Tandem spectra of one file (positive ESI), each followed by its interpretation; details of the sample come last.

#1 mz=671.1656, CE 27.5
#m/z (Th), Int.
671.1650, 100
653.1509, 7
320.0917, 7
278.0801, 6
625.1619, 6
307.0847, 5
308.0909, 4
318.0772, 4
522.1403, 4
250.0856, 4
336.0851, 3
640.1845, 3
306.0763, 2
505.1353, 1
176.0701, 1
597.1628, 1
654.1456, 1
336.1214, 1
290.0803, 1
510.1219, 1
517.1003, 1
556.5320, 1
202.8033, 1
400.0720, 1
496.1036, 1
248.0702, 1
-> Unknown.

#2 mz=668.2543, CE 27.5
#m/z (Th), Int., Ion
175.0389, 100, C10H7O3+
207.0652, 94, C11H11O4+
668.2545, 51, C31H42NO15+ (precursor)
205.0498, 40, C11H9O4+
147.0441, 34, C9H7O2+
471.1731, 31, 
452.1551, 27, C21H26NO10+
116.0709, 27, C5H10NO2+
176.0705, 26, C10H10NO2+
119.0494, 24, C8H7O+
98.0605, 24, C5H8NO+
650.2408, 17, 
194.0808, 14, C10H12NO3+
453.1630, 13, C21H27NO10+•
87.0446, 12, C4H7O2+
434.1437, 11, C21H24NO9+
470.1659, 10, C21H28NO11+ (C10H14O4 lost)
177.0543, 10, C10H9O3+
443.1776, 8, C17H31O13+
91.0549, 8, C7H7+
70.0659, 6, C4H8N+
137.0599, 6, C8H9O2+
86.0607, 6, C4H8NO+
81.0341, 6, C5H5O+
212.0915, 6, C10H14NO4+
85.0292, 6, C4H5O2+
224.0679, 6, 
99.0444, 5, C5H7O2+
-> The ion is C31H42NO15+. Confidence 0.98.

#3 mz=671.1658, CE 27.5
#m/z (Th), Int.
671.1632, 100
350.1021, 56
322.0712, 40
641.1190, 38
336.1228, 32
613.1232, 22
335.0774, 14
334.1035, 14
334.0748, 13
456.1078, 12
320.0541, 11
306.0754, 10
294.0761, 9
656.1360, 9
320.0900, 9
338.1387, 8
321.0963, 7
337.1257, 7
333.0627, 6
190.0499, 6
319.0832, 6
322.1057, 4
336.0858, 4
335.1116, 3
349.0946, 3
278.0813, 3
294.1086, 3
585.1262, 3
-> No confident match or formula.

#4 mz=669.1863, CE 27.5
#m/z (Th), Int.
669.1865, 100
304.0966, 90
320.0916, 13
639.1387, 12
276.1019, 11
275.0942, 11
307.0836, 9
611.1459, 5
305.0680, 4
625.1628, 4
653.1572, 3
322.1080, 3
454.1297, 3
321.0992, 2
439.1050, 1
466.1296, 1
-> No confident match or formula.

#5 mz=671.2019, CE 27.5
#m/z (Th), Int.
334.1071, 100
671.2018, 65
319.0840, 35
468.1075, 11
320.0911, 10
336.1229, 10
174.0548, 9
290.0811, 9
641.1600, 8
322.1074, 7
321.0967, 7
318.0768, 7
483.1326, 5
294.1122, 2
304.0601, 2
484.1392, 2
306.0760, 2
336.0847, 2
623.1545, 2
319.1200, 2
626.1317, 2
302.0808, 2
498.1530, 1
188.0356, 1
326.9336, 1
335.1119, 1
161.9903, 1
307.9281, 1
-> Unknown.

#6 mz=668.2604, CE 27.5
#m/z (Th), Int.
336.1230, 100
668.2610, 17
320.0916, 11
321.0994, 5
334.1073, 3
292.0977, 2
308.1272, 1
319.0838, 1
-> Unknown.

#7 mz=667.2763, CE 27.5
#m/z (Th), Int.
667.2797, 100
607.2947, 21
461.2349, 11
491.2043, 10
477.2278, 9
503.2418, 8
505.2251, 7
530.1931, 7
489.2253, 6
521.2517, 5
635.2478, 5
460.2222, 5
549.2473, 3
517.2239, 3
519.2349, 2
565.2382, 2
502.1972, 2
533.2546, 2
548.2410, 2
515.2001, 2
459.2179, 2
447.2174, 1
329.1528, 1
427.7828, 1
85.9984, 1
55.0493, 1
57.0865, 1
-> No confident match or formula.

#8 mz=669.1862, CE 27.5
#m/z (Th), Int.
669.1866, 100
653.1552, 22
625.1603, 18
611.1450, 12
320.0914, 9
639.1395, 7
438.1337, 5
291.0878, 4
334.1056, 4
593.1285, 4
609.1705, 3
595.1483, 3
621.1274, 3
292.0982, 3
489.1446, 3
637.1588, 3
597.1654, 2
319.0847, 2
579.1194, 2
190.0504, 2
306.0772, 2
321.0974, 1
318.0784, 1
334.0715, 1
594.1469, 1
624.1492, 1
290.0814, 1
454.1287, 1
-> Unassigned.

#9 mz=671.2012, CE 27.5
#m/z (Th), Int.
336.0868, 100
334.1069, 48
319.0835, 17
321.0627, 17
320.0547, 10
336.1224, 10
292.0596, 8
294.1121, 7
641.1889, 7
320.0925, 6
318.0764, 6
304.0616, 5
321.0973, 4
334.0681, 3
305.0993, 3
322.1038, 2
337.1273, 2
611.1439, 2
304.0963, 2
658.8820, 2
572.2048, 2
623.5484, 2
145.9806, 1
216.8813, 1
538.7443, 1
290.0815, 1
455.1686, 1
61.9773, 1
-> No confident match or formula.

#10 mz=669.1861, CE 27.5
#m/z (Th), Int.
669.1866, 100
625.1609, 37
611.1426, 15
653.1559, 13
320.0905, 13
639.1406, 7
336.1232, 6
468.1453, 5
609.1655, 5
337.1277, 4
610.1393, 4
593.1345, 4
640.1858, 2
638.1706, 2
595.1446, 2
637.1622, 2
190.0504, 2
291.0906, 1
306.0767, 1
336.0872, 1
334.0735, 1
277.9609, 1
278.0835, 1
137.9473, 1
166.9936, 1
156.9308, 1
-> Not annotated.

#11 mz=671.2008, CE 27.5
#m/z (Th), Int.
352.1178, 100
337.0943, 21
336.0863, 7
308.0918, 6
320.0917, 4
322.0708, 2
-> Not annotated.

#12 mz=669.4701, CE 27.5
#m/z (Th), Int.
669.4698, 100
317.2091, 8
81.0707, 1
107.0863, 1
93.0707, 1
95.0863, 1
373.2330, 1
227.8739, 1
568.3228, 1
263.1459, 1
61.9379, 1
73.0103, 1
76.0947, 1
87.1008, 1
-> Unassigned.

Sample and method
Source given for the study: Coptis chinensis
Mass spectrometer: Q Exactive
Project: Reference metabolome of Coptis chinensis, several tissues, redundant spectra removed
